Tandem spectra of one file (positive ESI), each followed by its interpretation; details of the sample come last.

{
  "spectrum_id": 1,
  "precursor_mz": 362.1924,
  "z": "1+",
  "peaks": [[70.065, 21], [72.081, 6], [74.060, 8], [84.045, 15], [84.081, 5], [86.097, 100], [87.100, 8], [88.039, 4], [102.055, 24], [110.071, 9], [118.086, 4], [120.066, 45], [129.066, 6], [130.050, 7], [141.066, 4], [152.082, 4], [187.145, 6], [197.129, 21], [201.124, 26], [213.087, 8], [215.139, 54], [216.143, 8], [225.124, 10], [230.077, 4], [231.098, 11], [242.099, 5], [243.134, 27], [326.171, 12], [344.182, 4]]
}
Fragments: 243.134 C11H19N2O4+, 215.139 C10H19N2O3+, 120.066 C4H10NO3+, 86.097 C5H12N+. Likely formula C15H27N3O7 ([M+H]+, ion C15H28N3O7+). RT = 0.6 min.
Possible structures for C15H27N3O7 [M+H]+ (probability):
Ile-Glu-Thr, CCC(C)C(N)C(=O)NC(CCC(=O)O)C(=O)NC(C(=O)O)C(C)O: 0.25
Leu-Glu-Thr, CC(C)CC(N)C(=O)NC(CCC(=O)O)C(=O)NC(C(=O)O)C(C)O: 0.05
none of these: 0.70

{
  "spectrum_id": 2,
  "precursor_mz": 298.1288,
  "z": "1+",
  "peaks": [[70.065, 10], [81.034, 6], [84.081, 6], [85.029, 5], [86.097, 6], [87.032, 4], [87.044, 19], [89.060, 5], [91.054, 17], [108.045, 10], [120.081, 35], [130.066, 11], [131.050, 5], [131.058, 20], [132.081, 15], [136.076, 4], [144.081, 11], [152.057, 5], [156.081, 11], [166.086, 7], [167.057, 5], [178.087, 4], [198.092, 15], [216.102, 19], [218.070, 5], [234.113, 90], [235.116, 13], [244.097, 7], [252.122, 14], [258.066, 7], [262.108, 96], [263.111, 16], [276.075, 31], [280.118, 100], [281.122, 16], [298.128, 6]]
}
Likely formula C14H19NO6 ([M+H]+, ion C14H20NO6+). Likely class: Carboxylic acids and derivatives. RT = 0.6 min.
Possible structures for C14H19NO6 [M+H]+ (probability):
O=C(O)C(Cc1ccccc1)NCC1(O)OCC(O)C1O: 0.24
O=C(O)C(Cc1ccccc1)NCC(=O)C(O)C(O)CO: 0.19
none of these: 0.57

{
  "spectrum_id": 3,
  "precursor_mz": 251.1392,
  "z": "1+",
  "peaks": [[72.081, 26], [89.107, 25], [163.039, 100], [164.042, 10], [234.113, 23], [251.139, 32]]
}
Level 3: C13H18N2O3 | [M+H]+ | Caffeoyl putrescin or isomer | NCCCCNC(=O)C=Cc1ccc(O)c(O)c1. RT = 0.7 min

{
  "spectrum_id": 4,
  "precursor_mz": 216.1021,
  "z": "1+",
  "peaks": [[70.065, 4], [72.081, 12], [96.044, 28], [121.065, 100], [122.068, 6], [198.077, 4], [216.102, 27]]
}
Composition C13H14NO2+; not identified further. RT = 0.8 min

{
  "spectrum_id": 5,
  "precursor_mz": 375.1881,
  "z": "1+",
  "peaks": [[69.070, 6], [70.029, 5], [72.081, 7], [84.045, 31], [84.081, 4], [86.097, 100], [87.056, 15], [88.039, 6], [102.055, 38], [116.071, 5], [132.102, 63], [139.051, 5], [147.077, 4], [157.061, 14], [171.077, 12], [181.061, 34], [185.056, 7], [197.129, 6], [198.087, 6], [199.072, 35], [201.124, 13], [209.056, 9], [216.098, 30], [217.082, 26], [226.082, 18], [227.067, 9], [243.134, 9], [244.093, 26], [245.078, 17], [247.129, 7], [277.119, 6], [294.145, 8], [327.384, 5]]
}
Peaks explained: 132.102 C6H14NO2+, 102.055 C4H8NO2+, 86.097 C5H12N+. Likely formula C15H26N4O7 ([M+H]+, ion C15H27N4O7+). RT = 0.9 min.
Possible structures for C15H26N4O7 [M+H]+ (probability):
Asn-Glu-Ile, CCC(C)C(NC(=O)C(CCC(=O)O)NC(=O)C(N)CC(N)=O)C(=O)O: 0.09
Asn-Glu-Leu, CC(C)CC(NC(=O)C(CCC(=O)O)NC(=O)C(N)CC(N)=O)C(=O)O: 0.06
none of these: 0.85

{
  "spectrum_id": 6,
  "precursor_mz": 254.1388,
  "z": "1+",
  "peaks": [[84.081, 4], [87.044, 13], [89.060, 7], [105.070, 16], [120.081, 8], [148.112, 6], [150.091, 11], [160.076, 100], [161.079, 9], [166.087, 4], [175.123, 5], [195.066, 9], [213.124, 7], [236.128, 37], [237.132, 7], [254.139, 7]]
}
Likely formula C13H19NO4 ([M+H]+, ion C13H20NO4+). RT = 0.9 min

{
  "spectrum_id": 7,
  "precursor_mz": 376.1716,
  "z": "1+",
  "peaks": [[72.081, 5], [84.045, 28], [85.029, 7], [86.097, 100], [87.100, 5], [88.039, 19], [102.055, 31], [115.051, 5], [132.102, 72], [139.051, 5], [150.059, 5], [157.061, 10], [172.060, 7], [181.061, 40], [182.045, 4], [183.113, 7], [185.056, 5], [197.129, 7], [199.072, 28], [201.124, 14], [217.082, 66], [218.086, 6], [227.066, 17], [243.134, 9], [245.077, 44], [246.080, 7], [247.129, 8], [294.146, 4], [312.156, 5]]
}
Likely formula C15H25N3O8 ([M+H]+, ion C15H26N3O8+). Likely class: Polypeptides. RT = 0.9 min.
Possible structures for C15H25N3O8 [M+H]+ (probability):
Asp-Glu-Leu, CC(C)CC(NC(=O)C(CCC(=O)O)NC(=O)C(N)CC(=O)O)C(=O)O: 0.10
Asp-Glu-Ile, CCC(C)C(NC(=O)C(CCC(=O)O)NC(=O)C(N)CC(=O)O)C(=O)O: 0.07
Glu-Asp-Ile, CCC(C)C(NC(=O)C(CC(=O)O)NC(=O)C(N)CCC(=O)O)C(=O)O: 0.04
none of these: 0.79

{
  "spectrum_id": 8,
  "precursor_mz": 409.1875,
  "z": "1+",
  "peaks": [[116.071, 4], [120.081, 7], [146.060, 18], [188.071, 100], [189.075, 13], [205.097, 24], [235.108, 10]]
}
Composition C22H25N4O4+; not identified further. Likely class: Indoles and derivatives. RT = 1.0 min.
Possible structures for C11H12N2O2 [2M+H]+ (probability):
Tryptophan, NC(Cc1c[nH]c2ccccc12)C(=O)O: 0.30
none of these: 0.70

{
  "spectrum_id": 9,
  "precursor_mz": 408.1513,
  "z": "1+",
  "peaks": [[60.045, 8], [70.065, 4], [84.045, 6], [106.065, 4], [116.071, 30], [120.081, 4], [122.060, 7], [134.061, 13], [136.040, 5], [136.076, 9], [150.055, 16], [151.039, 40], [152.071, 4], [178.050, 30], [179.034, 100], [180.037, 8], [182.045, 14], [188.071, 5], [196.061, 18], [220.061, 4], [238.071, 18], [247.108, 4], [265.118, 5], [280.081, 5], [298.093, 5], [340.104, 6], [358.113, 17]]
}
Likely formula C16H25NO11 ([M+H]+, ion C16H26NO11+). Likely class: Organooxygen compounds. RT = 1.1 min.
Possible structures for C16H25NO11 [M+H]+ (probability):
COC1(C(=O)O)CC(O)C(NC(C)=O)C(C(OC(C)=O)C(O)COC(C)=O)O1 (in silico): 0.06
COC1(C(=O)O)CC(OC(C)=O)C(NC(C)=O)C(C(O)C(O)COC(C)=O)O1: 0.03
COC(COC(C)=O)C(OC(C)=O)C1OC(O)(C(=O)O)CC(O)C1NC(C)=O (in silico): 0.03
none of these: 0.88

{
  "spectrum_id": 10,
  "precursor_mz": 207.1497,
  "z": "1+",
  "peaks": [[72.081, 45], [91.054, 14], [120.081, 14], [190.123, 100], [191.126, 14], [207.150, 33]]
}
Fragments: 190.123 C12H16NO+, 120.081 C8H10N+, 91.054 C7H7+, 72.081 C4H10N+. Likely formula C12H18N2O ([M+H]+, ion C12H19N2O+). RT = 1.1 min.
Possible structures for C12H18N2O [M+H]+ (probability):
N-(4-aminobutyl)-2-phenylacetamide, NCCCCNC(=O)Cc1ccccc1 (in silico): 0.22
none of these: 0.78

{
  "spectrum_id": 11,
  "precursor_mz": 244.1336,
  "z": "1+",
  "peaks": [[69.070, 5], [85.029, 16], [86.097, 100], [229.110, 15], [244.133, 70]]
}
Peaks explained: 86.097 C5H12N+, 85.029 C4H5O2+, 69.070 C5H9+. Composition C15H18NO2+; not identified further. RT = 1.6 min

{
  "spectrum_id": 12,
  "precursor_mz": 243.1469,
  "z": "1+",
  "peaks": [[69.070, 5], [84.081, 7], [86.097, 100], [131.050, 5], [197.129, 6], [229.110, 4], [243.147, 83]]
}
Likely formula C13H20N2O ([M+Na]+, ion C13H20N2NaO+). Likely class: Benzene and substituted derivatives. Another ion of the same compound would help confirm this. RT = 1.8 min

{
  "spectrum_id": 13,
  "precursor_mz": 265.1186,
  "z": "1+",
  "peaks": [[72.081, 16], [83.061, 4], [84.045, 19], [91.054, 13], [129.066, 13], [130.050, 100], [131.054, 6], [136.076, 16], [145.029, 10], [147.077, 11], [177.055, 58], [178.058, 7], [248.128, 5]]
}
Neutral losses: C5H7NO3 (pyroglutamic acid) to 136.076. Marker ions: 91.054 benzyl/tropylium. Tentative: Phenylacetylglutamine (C13H16N2O4, [M+H]+), NC(=O)CCC(NC(=O)Cc1ccccc1)C(=O)O, or a close isomer. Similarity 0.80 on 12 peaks. RT = 2.0 min

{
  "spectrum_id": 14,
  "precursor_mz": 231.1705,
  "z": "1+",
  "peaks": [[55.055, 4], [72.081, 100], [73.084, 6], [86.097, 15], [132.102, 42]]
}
Likely formula C11H22N2O3 ([M+H]+, ion C11H23N2O3+). Likely class: Carboxylic acids and derivatives. RT = 2.0 min.
Possible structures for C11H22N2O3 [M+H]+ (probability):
Valylleucine, CC(C)CC(NC(=O)C(N)C(C)C)C(=O)O: 0.08
ValylIsoleucine, CCC(C)C(NC(=O)C(N)C(C)C)C(=O)O: 0.05
none of these: 0.87

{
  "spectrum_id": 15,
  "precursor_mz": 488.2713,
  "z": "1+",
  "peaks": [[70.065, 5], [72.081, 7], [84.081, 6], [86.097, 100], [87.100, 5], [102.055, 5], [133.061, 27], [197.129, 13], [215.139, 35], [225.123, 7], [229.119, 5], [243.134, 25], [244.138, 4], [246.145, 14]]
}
Peaks explained: 215.139 C10H19N2O3+, 133.061 C4H9N2O3+, 86.097 C5H12N+. Composition C21H38N5O8+; not identified further. RT = 2.1 min

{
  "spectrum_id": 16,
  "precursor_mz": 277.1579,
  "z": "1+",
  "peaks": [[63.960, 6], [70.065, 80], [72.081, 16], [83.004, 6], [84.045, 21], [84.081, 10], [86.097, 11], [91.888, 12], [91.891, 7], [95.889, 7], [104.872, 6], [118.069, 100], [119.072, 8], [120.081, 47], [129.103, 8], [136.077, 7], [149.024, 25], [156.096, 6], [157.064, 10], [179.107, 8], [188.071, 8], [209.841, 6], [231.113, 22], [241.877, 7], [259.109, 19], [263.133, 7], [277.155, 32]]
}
Likely formula C12H24N2O3S ([M+H]+, ion C12H25N2O3S+). Likely class: Carboxylic acids and derivatives. RT = 2.1 min.
Possible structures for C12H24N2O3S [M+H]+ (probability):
CCC(C)C(NC(=O)C(CCSC)NC)C(=O)O (in silico): 0.15
CNC(CCSC)C(=O)NC(CC(C)C)C(=O)O (in silico): 0.04
none of these: 0.81

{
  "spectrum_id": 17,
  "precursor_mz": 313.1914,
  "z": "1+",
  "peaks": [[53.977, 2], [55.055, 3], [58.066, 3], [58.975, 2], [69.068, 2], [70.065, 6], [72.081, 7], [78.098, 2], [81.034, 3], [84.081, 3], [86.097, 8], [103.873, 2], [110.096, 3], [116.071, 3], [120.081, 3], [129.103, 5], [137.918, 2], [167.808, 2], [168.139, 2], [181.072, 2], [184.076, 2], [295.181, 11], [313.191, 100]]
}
Fragments: 295.181 C19H23N2O+, 86.097 C5H12N+, 72.081 C4H10N+. Composition C19H25N2O2+; not identified further. RT = 2.2 min

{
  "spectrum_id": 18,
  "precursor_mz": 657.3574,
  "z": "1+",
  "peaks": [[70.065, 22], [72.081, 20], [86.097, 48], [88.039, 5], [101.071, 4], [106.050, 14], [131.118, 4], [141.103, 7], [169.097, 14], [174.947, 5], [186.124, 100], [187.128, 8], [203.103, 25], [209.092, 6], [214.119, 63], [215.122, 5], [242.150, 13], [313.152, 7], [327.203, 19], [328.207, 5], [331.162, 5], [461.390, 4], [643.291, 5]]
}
Likely formula C28H48N8O10 ([M+H]+, ion C28H49N8O10+). Likely class: Carboxylic acids and derivatives. RT = 2.2 min

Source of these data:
Organism or sample type: Homo sapiens
MS platform: Q Exactive
Preparation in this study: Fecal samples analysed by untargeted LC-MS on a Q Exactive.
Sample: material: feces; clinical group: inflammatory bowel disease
Title: IBD Stool Samples Metabolomics
